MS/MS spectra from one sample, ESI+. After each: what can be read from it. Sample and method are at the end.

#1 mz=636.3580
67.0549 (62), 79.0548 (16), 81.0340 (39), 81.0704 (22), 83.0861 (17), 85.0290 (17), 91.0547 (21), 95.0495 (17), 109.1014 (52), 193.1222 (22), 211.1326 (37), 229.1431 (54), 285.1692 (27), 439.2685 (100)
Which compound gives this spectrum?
C30H54NO13+; most likely C30H50O13 as [M+NH4]+. No structure assigned. Confidence 0.99. Energy setting: 27.5.
Annotated peaks: 67.0549 C5H7+ | 79.0548 C6H7+ | 81.0340 C5H5O+ | 81.0704 C6H9+ | 83.0861 C6H11+ | 85.0290 C4H5O2+ | 91.0547 C7H7+ | 95.0495 C6H7O+ | 109.1014 C8H13+ | 193.1222 C12H17O2+ | 211.1326 C12H19O3+ | 229.1431 C12H21O4+ | 285.1692 C15H25O5+ | 439.2685 C24H39O7+

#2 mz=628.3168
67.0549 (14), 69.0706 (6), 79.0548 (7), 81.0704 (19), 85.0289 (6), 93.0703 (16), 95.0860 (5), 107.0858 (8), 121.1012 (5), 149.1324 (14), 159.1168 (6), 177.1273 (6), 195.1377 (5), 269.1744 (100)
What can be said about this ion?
C27H50NO15+; most likely C27H46O15 as [M+NH4]+. No structure assigned. Confidence 0.99. Energy setting: 27.5.
Annotated peaks: 67.0549 C5H7+ | 69.0706 C5H9+ | 79.0548 C6H7+ | 81.0704 C6H9+ | 85.0289 C4H5O2+ | 93.0703 C7H9+ | 95.0860 C7H11+ | 107.0858 C8H11+ | 121.1012 C9H13+ | 149.1324 C11H17+ | 159.1168 C12H15+ | 177.1273 C12H17O+ | 195.1377 C12H19O2+ | 269.1744 C15H25O4+

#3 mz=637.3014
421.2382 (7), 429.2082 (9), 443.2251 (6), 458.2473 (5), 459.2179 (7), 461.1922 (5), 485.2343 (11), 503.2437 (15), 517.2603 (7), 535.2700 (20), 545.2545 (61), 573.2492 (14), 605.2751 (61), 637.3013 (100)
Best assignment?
C37H41N4O6+; most likely C37H40N4O6 as [M+H]+. No structure assigned. Likely class: Tetrapyrroles and derivatives. Confidence 0.97. Energy setting: 27.5.
Annotated peaks: 458.2473 C33H32NO+ | 461.1922 C35H25O+ | 535.2700 C33H35N4O3+ | 545.2545 C34H33N4O3+ (loss of C3H8O3) | 573.2492 C35H33N4O4+ (loss of C2H8O2) | 605.2751 C36H37N4O5+ (loss of CH4O) | 637.3013 C37H41N4O6+ (precursor)
Possible structures for C37H40N4O6 [M+H]+ (probability): C=Cc1c(C)c2cc3[nH]c(cc4nc(c(CC(=O)OC)c5nc(cc1[nH]2)C(C)=C5C(=O)OC)C(CCC(=O)OC)C4C)c(C)c3C=C 0.23 | something else 0.77

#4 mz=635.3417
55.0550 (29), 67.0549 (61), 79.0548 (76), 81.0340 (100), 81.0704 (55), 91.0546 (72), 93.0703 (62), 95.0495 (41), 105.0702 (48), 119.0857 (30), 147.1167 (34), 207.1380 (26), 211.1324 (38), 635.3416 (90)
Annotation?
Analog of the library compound (C=C1CCC2C(C)(COC3OC(COC(=O)CC(=O)O)C(O)C(O)C3O)CCCC2(C)C1CCC1=CCOC1=O); mass difference +68.0626, +C5H8. 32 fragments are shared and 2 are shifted. Formula C34H50O11, [M+H]+. The link is tentative. Energy setting: 27.5.
Annotated peaks: 55.0550 C4H7+ | 67.0549 C5H7+ | 79.0548 C6H7+ | 81.0340 C5H5O+ | 81.0704 C6H9+ | 91.0546 C7H7+ | 93.0703 C7H9+ | 95.0495 C6H7O+ | 105.0702 C8H9+ | 119.0857 C9H11+ | 147.1167 C11H15+ | 207.1380 C13H19O2+ | 635.3416 C34H51O11+ (precursor)

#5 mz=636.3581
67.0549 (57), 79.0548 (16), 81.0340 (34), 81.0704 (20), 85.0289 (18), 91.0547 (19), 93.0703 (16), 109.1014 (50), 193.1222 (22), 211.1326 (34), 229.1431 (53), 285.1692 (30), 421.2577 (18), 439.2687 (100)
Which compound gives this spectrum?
C30H54NO13+; most likely C30H50O13 as [M+NH4]+. No structure assigned. Confidence 0.99. Energy setting: 27.5.
Annotated peaks: 67.0549 C5H7+ | 79.0548 C6H7+ | 81.0340 C5H5O+ | 81.0704 C6H9+ | 85.0289 C4H5O2+ | 91.0547 C7H7+ | 93.0703 C7H9+ | 109.1014 C8H13+ | 193.1222 C12H17O2+ | 211.1326 C12H19O3+ | 229.1431 C12H21O4+ | 285.1692 C15H25O5+ | 439.2687 C24H39O7+

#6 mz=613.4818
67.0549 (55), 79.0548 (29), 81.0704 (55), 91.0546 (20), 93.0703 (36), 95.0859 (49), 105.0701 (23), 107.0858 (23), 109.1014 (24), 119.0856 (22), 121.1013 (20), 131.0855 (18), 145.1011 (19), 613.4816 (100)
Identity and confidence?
C39H65O5+; most likely C39H64O5 as [M+H]+. No structure assigned. Likely class: Glycerolipids. Confidence 0.98. Energy setting: 27.5.
Annotated peaks: 67.0549 C5H7+ | 79.0548 C6H7+ | 81.0704 C6H9+ | 91.0546 C7H7+ | 93.0703 C7H9+ | 95.0859 C7H11+ | 105.0701 C8H9+ | 107.0858 C8H11+ | 109.1014 C8H13+ | 119.0856 C9H11+ | 121.1013 C9H13+ | 131.0855 C10H11+ | 145.1011 C11H13+ | 613.4816 C39H65O5+ (precursor)

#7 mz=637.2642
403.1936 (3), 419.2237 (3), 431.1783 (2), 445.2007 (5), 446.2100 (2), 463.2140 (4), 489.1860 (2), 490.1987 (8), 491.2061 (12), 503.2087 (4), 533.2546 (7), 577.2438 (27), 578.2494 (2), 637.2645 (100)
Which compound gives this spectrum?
C36H37N4O7+; most likely C36H36N4O7 as [M+H]+. No structure assigned. Likely class: Tetrapyrroles and derivatives. Confidence 0.93. Energy setting: 27.5.
Annotated peaks: 431.1783 C34H23+ | 445.2007 C28H29O5+ | 490.1987 C27H28N3O6+ | 491.2061 C29H31O7+ | 577.2438 C34H33N4O5+ (loss of C2H4O2) | 637.2645 C36H37N4O7+ (precursor)
Possible structures for C36H36N4O7 [M+H]+ (probability): C=CC1=C(C)C2=NC1=CC1=NC(=CC3=NC4=C(C5=NC(=C2)C(C)C5CCC(=O)OC)C(O)(C(=O)OC)OC(=O)C4=C3C)C(CC)=C1C 0.10 | something else 0.90

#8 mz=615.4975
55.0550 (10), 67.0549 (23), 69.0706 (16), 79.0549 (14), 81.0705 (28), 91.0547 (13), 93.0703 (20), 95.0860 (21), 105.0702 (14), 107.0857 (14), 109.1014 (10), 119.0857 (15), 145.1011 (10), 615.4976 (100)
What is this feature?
C39H67O5+; most likely C39H66O5 as [M+H]+. No structure assigned. Likely class: Glycerolipids. Confidence 0.95. Energy setting: 27.5.
Annotated peaks: 55.0550 C4H7+ | 67.0549 C5H7+ | 69.0706 C5H9+ | 79.0549 C6H7+ | 81.0705 C6H9+ | 91.0547 C7H7+ | 93.0703 C7H9+ | 95.0860 C7H11+ | 105.0702 C8H9+ | 107.0857 C8H11+ | 109.1014 C8H13+ | 119.0857 C9H11+ | 145.1011 C11H13+ | 615.4976 C39H67O5+ (precursor)

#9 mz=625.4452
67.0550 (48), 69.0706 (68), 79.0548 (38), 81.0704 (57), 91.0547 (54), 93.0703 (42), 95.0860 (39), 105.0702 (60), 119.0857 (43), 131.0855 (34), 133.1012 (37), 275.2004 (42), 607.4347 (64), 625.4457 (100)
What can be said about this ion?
Best ion formula, uncertain: C39H61O6+. Confidence 0.81. Energy setting: 27.5.
Annotated peaks: 67.0550 C5H7+ | 69.0706 C5H9+ | 79.0548 C6H7+ | 81.0704 C6H9+ | 91.0547 C7H7+ | 93.0703 C7H9+ | 95.0860 C7H11+ | 105.0702 C8H9+ | 119.0857 C9H11+ | 131.0855 C10H11+ | 133.1012 C10H13+ | 275.2004 C18H27O2+ | 607.4347 C39H59O5+ (loss of H2O) | 625.4457 C39H61O6+ (precursor)

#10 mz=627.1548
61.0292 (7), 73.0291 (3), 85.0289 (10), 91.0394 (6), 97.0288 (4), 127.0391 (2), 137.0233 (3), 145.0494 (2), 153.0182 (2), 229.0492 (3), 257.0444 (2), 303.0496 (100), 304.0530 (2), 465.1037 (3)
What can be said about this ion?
Quercetin 3-O-sophoroside, O=c1c(OC2OC(CO)C(O)C(O)C2OC2OC(CO)C(O)C(O)C2O)c(-c2ccc(O)c(O)c2)oc2cc(O)cc(O)c12 or a close isomer (C27H30O17, [M+H]+). Likely class: Flavonoids. Confidence 0.95. Energy setting: 27.5.
Annotated peaks: 61.0292 C2H5O2+ | 85.0289 C4H5O2+ | 91.0394 C3H7O3+ | 97.0288 C5H5O2+ | 303.0496 C15H11O7+
Possible structures for C27H30O17 [M+H]+ (probability): q-Gal-glu, O=c1c(OC2OC(CO)C(O)C(O)C2O)c(-c2ccc(O)c(O)c2)oc2cc(OC3OC(CO)C(O)C(O)C3O)cc(O)c12 0.24 | Quercetin 3-gentiobioside, O=c1c(OC2OC(COC3OC(CO)C(O)C(O)C3O)C(O)C(O)C2O)c(-c2ccc(O)c(O)c2)oc2cc(O)cc(O)c12 0.07 | Quercetin 3-O-sophoroside, O=c1c(OC2OC(CO)C(O)C(O)C2OC2OC(CO)C(O)C(O)C2O)c(-c2ccc(O)c(O)c2)oc2cc(O)cc(O)c12 0.07 | Quercetin-3,4'-O-di-beta-glucoside, O=c1c(OC2OC(CO)C(O)C(O)C2O)c(-c2ccc(OC3OC(CO)C(O)C(O)C3O)c(O)c2)oc2cc(O)cc(O)c12 0.04 | Quercetin 3-beta-laminaribioside, O=c1c(OC2OC(CO)C(O)C(OC3OC(CO)C(O)C(O)C3O)C2O)c(-c2ccc(O)c(O)c2)oc2cc(O)cc(O)c12 0.04 | something else 0.54

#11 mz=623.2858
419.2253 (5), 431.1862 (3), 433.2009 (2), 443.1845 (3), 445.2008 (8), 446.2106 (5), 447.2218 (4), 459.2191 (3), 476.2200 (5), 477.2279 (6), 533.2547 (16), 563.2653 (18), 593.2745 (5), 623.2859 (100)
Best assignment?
C36H39N4O6+; most likely C36H38N4O6 as [M+H]+. No structure assigned. Likely class: Tetrapyrroles and derivatives. Confidence 0.93. Energy setting: 27.5.
Annotated peaks: 419.2253 C30H29NO+• | 433.2009 C27H29O5+ | 445.2008 C28H29O5+ | 533.2547 C33H33N4O3+ (loss of C3H6O3) | 563.2653 C34H35N4O4+ (loss of C2H4O2) | 593.2745 C35H37N4O5+ (loss of CH2O) | 623.2859 C36H39N4O6+ (precursor)

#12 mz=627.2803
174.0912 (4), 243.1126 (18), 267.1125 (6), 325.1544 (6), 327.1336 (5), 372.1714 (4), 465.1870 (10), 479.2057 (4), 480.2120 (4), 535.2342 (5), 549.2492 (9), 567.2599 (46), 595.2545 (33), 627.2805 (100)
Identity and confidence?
C35H39N4O7+; most likely C35H38N4O7 as [M+H]+. No structure assigned. Likely class: Tetrapyrroles and derivatives. Confidence 0.98. Energy setting: 27.5.
Annotated peaks: 174.0912 C11H12NO+ | 243.1126 C14H15N2O2+ | 267.1125 C16H15N2O2+ | 325.1544 C19H21N2O3+ | 327.1336 C18H19N2O4+ | 372.1714 C23H22N3O2+ | 480.2120 C26H30N3O6+ | 535.2342 C32H31N4O4+ (loss of C3H8O3) | 549.2492 C33H33N4O4+ (loss of C2H6O3) | 567.2599 C33H35N4O5+ (loss of C2H4O2) | 595.2545 C34H35N4O6+ (loss of CH4O) | 627.2805 C35H39N4O7+ (precursor)
Possible structures for C35H38N4O7 [M+H]+ (probability): C=CC1=C(C)C(=CC2=NC(=C3c4[nH]c(Cc5[nH]c(C=O)c(C)c5CC)c(C)c4C(=O)C3C(=O)OC)C(CCC(=O)O)C2C)NC1=O 0.11 | something else 0.89

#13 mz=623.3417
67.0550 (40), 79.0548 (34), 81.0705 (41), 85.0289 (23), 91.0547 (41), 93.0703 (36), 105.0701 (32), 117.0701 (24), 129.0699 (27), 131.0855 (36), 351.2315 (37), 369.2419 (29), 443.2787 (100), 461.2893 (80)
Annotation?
Composition C33H51O11+; not identified further. Confidence 0.97. Energy setting: 27.5.
Annotated peaks: 67.0550 C5H7+ | 79.0548 C6H7+ | 81.0705 C6H9+ | 85.0289 C4H5O2+ | 91.0547 C7H7+ | 93.0703 C7H9+ | 105.0701 C8H9+ | 117.0701 C9H9+ | 129.0699 C10H9+ | 131.0855 C10H11+ | 351.2315 C24H31O2+ | 369.2419 C24H33O3+ | 443.2787 C27H39O5+ | 461.2893 C27H41O6+

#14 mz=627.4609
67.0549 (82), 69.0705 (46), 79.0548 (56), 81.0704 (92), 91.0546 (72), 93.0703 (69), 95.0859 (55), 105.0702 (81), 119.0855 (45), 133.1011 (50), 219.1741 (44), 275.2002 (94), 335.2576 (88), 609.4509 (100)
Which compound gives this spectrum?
Best ion formula, uncertain: C39H63O6+. Confidence 0.76. Energy setting: 27.5.
Annotated peaks: 67.0549 C5H7+ | 69.0705 C5H9+ | 79.0548 C6H7+ | 81.0704 C6H9+ | 91.0546 C7H7+ | 93.0703 C7H9+ | 95.0859 C7H11+ | 105.0702 C8H9+ | 119.0855 C9H11+ | 133.1011 C10H13+ | 219.1741 C15H23O+ | 275.2002 C18H27O2+ | 335.2576 C21H35O3+ | 609.4509 C39H61O5+ (loss of H2O)

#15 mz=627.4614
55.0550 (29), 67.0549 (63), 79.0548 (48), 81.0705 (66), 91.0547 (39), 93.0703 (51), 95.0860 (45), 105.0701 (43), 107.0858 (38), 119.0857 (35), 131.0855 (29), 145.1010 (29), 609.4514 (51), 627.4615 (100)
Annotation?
Composition C39H63O6+; not identified further. Confidence 0.94. Energy setting: 27.5.
Annotated peaks: 55.0550 C4H7+ | 67.0549 C5H7+ | 79.0548 C6H7+ | 81.0705 C6H9+ | 91.0547 C7H7+ | 93.0703 C7H9+ | 95.0860 C7H11+ | 105.0701 C8H9+ | 107.0858 C8H11+ | 119.0857 C9H11+ | 131.0855 C10H11+ | 145.1010 C11H13+ | 609.4514 C39H61O5+ (loss of H2O) | 627.4615 C39H63O6+ (precursor)

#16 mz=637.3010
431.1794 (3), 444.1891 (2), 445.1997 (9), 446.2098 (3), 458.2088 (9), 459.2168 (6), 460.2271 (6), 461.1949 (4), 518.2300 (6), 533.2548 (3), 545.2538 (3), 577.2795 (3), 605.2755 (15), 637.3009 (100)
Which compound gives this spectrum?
C37H41N4O6+; most likely C37H40N4O6 as [M+H]+. No structure assigned. Likely class: Tetrapyrroles and derivatives. Confidence 0.92. Energy setting: 27.5.
Annotated peaks: 431.1794 C34H23+ | 444.1891 C35H24+• | 458.2088 C27H28N3O4+ | 460.2271 C32H30NO2+ | 518.2300 C29H32N3O6+ | 533.2548 C33H33N4O3+ | 545.2538 C34H33N4O3+ (loss of C3H8O3) | 577.2795 C35H37N4O4+ (loss of C2H4O2) | 605.2755 C36H37N4O5+ (loss of CH4O) | 637.3009 C37H41N4O6+ (precursor)
Possible structures for C37H40N4O6 [M+H]+ (probability): C=CC1=C(C)C2=CC3=NC(=C(CC(=O)OC)C4=NC(=CC5=NC(=CC1=N2)C(C)=C5CC)C(C)=C4C(=O)OC)C(CCC(=O)OC)C3C 0.17 | C=Cc1c2[nH]c(c1C)C=C1NC(=C3c4[nH]c(c(C)c4C(=O)C3C(=O)OC)C=c3[nH]c(c(C=O)c3CC)=C2)C(CCC(=O)OCC)C1C 0.09 | something else 0.74

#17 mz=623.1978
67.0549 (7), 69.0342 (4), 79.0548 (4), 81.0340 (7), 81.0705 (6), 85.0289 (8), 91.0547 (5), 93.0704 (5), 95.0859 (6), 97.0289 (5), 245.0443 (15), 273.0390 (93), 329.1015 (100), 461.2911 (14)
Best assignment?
C29H35O15+; most likely C29H34O15 as [M+H]+. No structure assigned. Confidence 0.98. Energy setting: 27.5.
Annotated peaks: 67.0549 C5H7+ | 69.0342 C4H5O+ | 79.0548 C6H7+ | 81.0340 C5H5O+ | 81.0705 C6H9+ | 85.0289 C4H5O2+ | 91.0547 C7H7+ | 93.0704 C7H9+ | 95.0859 C7H11+ | 97.0289 C5H5O2+ | 245.0443 C13H9O5+ | 273.0390 C14H9O6+ | 329.1015 C18H17O6+

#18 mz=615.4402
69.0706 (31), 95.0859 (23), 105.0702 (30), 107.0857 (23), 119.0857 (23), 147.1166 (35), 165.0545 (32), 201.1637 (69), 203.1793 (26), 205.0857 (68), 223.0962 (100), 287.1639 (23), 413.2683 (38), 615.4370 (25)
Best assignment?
C41H59O4+ fits the precursor and fragments; [M+H]+ of C41H58O4. Structure not assigned. Energy setting: 27.5.
Annotated peaks: 69.0706 C5H9+ | 95.0859 C7H11+ | 105.0702 C8H9+ | 107.0857 C8H11+ | 119.0857 C9H11+ | 147.1166 C11H15+ | 165.0545 C9H9O3+ | 201.1637 C15H21+ | 203.1793 C15H23+ | 205.0857 C12H13O3+ | 223.0962 C12H15O4+ | 287.1639 C18H23O3+ | 413.2683 C26H37O4+ | 615.4370 C41H59O4+ (precursor)

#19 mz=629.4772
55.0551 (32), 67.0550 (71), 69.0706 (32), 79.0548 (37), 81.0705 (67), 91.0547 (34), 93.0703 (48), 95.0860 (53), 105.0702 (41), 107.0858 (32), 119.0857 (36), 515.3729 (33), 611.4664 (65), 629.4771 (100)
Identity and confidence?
Ion C39H65O6+; neutral C39H64O6, RDBE 8; structure open. Energy setting: 27.5.
Annotated peaks: 55.0551 C4H7+ | 67.0550 C5H7+ | 69.0706 C5H9+ | 79.0548 C6H7+ | 81.0705 C6H9+ | 91.0547 C7H7+ | 93.0703 C7H9+ | 95.0860 C7H11+ | 105.0702 C8H9+ | 107.0858 C8H11+ | 119.0857 C9H11+ | 515.3729 C32H51O5+ | 611.4664 C39H63O5+ (loss of H2O) | 629.4771 C39H65O6+ (precursor)

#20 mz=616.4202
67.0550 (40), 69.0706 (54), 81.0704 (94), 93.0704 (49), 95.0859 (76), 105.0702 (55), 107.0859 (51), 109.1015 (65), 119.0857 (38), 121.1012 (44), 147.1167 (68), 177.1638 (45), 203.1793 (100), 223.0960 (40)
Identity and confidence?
C36H58NO7+; most likely C36H54O7 as [M+NH4]+. No structure assigned. Likely class: Prenol lipids. Confidence 0.95. Energy setting: 27.5.
Annotated peaks: 67.0550 C5H7+ | 69.0706 C5H9+ | 81.0704 C6H9+ | 93.0704 C7H9+ | 95.0859 C7H11+ | 105.0702 C8H9+ | 107.0859 C8H11+ | 109.1015 C8H13+ | 119.0857 C9H11+ | 121.1012 C9H13+ | 147.1167 C11H15+ | 177.1638 C13H21+ | 203.1793 C15H23+ | 223.0960 C12H15O4+

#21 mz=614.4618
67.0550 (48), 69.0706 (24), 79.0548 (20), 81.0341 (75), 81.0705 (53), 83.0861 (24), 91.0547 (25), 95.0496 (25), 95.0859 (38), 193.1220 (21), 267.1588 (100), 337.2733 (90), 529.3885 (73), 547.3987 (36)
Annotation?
C34H64NO8+; most likely C34H60O8 as [M+NH4]+. No structure assigned. Confidence 0.98. Energy setting: 27.5.
Annotated peaks: 67.0550 C5H7+ | 69.0706 C5H9+ | 79.0548 C6H7+ | 81.0341 C5H5O+ | 81.0705 C6H9+ | 83.0861 C6H11+ | 91.0547 C7H7+ | 95.0496 C6H7O+ | 95.0859 C7H11+ | 193.1220 C12H17O2+ | 267.1588 C15H23O4+ | 337.2733 C21H37O3+ | 529.3885 C33H53O5+ (loss of CH11NO3) | 547.3987 C33H55O6+ (loss of CH9NO2)

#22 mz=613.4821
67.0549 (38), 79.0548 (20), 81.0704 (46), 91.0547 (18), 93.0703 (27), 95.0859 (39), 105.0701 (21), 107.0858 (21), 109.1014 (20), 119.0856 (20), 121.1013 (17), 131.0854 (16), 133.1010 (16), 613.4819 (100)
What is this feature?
C39H65O5+; most likely C39H64O5 as [M+H]+. No structure assigned. Likely class: Glycerolipids. Confidence 0.98. Energy setting: 27.5.
Annotated peaks: 67.0549 C5H7+ | 79.0548 C6H7+ | 81.0704 C6H9+ | 91.0547 C7H7+ | 93.0703 C7H9+ | 95.0859 C7H11+ | 105.0701 C8H9+ | 107.0858 C8H11+ | 109.1014 C8H13+ | 119.0856 C9H11+ | 121.1013 C9H13+ | 131.0854 C10H11+ | 133.1010 C10H13+ | 613.4819 C39H65O5+ (precursor)

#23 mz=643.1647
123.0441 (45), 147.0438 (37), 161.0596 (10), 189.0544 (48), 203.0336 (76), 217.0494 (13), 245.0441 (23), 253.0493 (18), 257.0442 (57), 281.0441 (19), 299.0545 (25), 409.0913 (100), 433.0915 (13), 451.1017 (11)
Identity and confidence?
C31H31O15+; most likely C31H30O15 as [M+H]+. No structure assigned. Confidence 0.94. Energy setting: 27.5.
Annotated peaks: 123.0441 C7H7O2+ | 147.0438 C9H7O2+ | 161.0596 C10H9O2+ | 189.0544 C11H9O3+ | 203.0336 C11H7O4+ | 217.0494 C12H9O4+ | 245.0441 C13H9O5+ | 253.0493 C15H9O4+ | 257.0442 C14H9O5+ | 281.0441 C16H9O5+ | 299.0545 C16H11O6+ | 409.0913 C22H17O8+ | 433.0915 C24H17O8+ | 451.1017 C24H19O9+

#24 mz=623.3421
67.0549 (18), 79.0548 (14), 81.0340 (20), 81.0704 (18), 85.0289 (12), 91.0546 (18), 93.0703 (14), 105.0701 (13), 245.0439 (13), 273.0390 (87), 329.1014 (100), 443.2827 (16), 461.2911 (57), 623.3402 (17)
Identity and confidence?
Formula C33H50O11 ([M+H]+), rings plus double bonds: 9. No structure assigned. Energy setting: 27.5.
Annotated peaks: 67.0549 C5H7+ | 79.0548 C6H7+ | 81.0340 C5H5O+ | 81.0704 C6H9+ | 85.0289 C4H5O2+ | 91.0546 C7H7+ | 93.0703 C7H9+ | 105.0701 C8H9+ | 245.0439 C13H9O5+ | 273.0390 C14H9O6+ | 329.1014 C18H17O6+ | 461.2911 C27H41O6+ | 623.3402 C33H51O11+ (precursor)

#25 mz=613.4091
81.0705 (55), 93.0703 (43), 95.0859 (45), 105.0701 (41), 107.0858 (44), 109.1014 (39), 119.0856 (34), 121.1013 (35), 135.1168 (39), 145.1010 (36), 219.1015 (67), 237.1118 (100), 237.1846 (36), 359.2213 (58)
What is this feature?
Best ion formula, uncertain: C37H57O7+. Confidence 0.86. Energy setting: 27.5.
Annotated peaks: 81.0705 C6H9+ | 93.0703 C7H9+ | 95.0859 C7H11+ | 105.0701 C8H9+ | 107.0858 C8H11+ | 109.1014 C8H13+ | 119.0856 C9H11+ | 121.1013 C9H13+ | 135.1168 C10H15+ | 145.1010 C11H13+ | 219.1015 C13H15O3+ | 237.1118 C13H17O4+ | 237.1846 C15H25O2+ | 359.2213 C22H31O4+
Possible structures for C37H60O9 [M+H-2H2O]+ (probability): Goyaglycoside a, COC1OC23C=CC4C1(CCC1(C)C(C(C)CC=CC(C)(C)O)CCC41C)C2CCC(OC1OC(CO)C(O)C(O)C1O)C3(C)C 0.10 | something else 0.90

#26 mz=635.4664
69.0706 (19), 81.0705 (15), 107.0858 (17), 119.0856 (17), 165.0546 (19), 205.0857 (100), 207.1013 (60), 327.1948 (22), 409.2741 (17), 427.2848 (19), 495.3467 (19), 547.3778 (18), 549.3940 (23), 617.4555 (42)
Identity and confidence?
Best ion formula, uncertain: C41H63O5+. Confidence 0.73. Energy setting: 27.5.
Annotated peaks: 69.0706 C5H9+ | 81.0705 C6H9+ | 107.0858 C8H11+ | 119.0856 C9H11+ | 165.0546 C9H9O3+ | 205.0857 C12H13O3+ | 207.1013 C12H15O3+ | 327.1948 C21H27O3+ | 409.2741 C27H37O3+ | 427.2848 C27H39O4+ | 495.3467 C32H47O4+ | 547.3778 C36H51O4+ (loss of C5H12O) | 549.3940 C36H53O4+ (loss of C5H10O) | 617.4555 C41H61O4+ (loss of H2O)

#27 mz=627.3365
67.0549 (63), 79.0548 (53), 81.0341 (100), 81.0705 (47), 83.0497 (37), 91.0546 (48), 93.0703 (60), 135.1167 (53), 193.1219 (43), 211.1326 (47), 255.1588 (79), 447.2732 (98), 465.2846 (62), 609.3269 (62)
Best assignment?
Composition C32H51O12+; not identified further. Confidence 0.93. Energy setting: 27.5.
Annotated peaks: 67.0549 C5H7+ | 79.0548 C6H7+ | 81.0341 C5H5O+ | 81.0705 C6H9+ | 83.0497 C5H7O+ | 91.0546 C7H7+ | 93.0703 C7H9+ | 135.1167 C10H15+ | 193.1219 C12H17O2+ | 211.1326 C12H19O3+ | 255.1588 C14H23O4+ | 447.2732 C26H39O6+ | 465.2846 C26H41O7+ | 609.3269 C32H49O11+ (loss of H2O)

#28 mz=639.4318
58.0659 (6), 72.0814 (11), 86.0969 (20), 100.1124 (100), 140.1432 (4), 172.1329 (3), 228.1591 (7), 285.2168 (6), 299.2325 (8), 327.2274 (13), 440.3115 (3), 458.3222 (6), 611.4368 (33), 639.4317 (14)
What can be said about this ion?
C33H59N4O8+; most likely C33H58N4O8 as [M+H]+. No structure assigned. Likely class: Peptidomimetics. Confidence 0.99. Energy setting: 27.5.
Annotated peaks: 58.0659 C3H8N+ | 72.0814 C4H10N+ | 86.0969 C5H12N+ | 100.1124 C6H14N+ | 228.1591 C12H22NO3+ | 285.2168 C15H29N2O3+ | 299.2325 C16H31N2O3+ | 327.2274 C17H31N2O4+ | 458.3222 C23H44N3O6+ | 611.4368 C32H59N4O7+ (loss of CO) | 639.4317 C33H59N4O8+ (precursor)
Possible structures for C33H58N4O8 [M+H]+ (probability): Sporidesmolide-I, CC(C)CC1N=C(O)C(C(C)C)N=C(O)C(C(C)C)OC(=O)C(CC(C)C)N(C)C(=O)C(C(C)C)N=C(O)C(C(C)C)OC1=O 0.30 | CC(C)CC1NC(=O)C(C(C)C)NC(=O)CC(C)COC(=O)C(CC(C)C)N(C)C(=O)C(C(C)C)NC(=O)C(C(C)C)OC1=O 0.15 | something else 0.55

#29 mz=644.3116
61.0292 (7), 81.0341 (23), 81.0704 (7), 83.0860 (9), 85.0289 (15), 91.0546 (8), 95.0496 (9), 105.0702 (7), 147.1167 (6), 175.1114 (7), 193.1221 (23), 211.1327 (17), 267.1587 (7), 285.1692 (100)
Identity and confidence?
C27H50NO16+; most likely C27H46O16 as [M+NH4]+. No structure assigned. Confidence 0.99. Energy setting: 27.5.
Annotated peaks: 61.0292 C2H5O2+ | 81.0341 C5H5O+ | 81.0704 C6H9+ | 83.0860 C6H11+ | 85.0289 C4H5O2+ | 91.0546 C7H7+ | 95.0496 C6H7O+ | 105.0702 C8H9+ | 147.1167 C11H15+ | 175.1114 C12H15O+ | 193.1221 C12H17O2+ | 211.1327 C12H19O3+ | 267.1587 C15H23O4+ | 285.1692 C15H25O5+

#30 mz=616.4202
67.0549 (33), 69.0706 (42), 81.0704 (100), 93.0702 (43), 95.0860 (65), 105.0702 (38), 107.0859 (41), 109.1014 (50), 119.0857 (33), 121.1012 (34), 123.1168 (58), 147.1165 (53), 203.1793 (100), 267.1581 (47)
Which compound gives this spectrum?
C36H58NO7+; most likely C36H54O7 as [M+NH4]+. No structure assigned. Likely class: Prenol lipids. Confidence 0.96. Energy setting: 27.5.
Annotated peaks: 67.0549 C5H7+ | 69.0706 C5H9+ | 81.0704 C6H9+ | 93.0702 C7H9+ | 95.0860 C7H11+ | 105.0702 C8H9+ | 107.0859 C8H11+ | 109.1014 C8H13+ | 119.0857 C9H11+ | 121.1012 C9H13+ | 123.1168 C9H15+ | 147.1165 C11H15+ | 203.1793 C15H23+

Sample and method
Organism listed for the study: Hypericum longistylum
Mass spectrometer: Q Exactive
Study: Reference metabolome of Hypericum longistylum, several tissues, redundant spectra removed
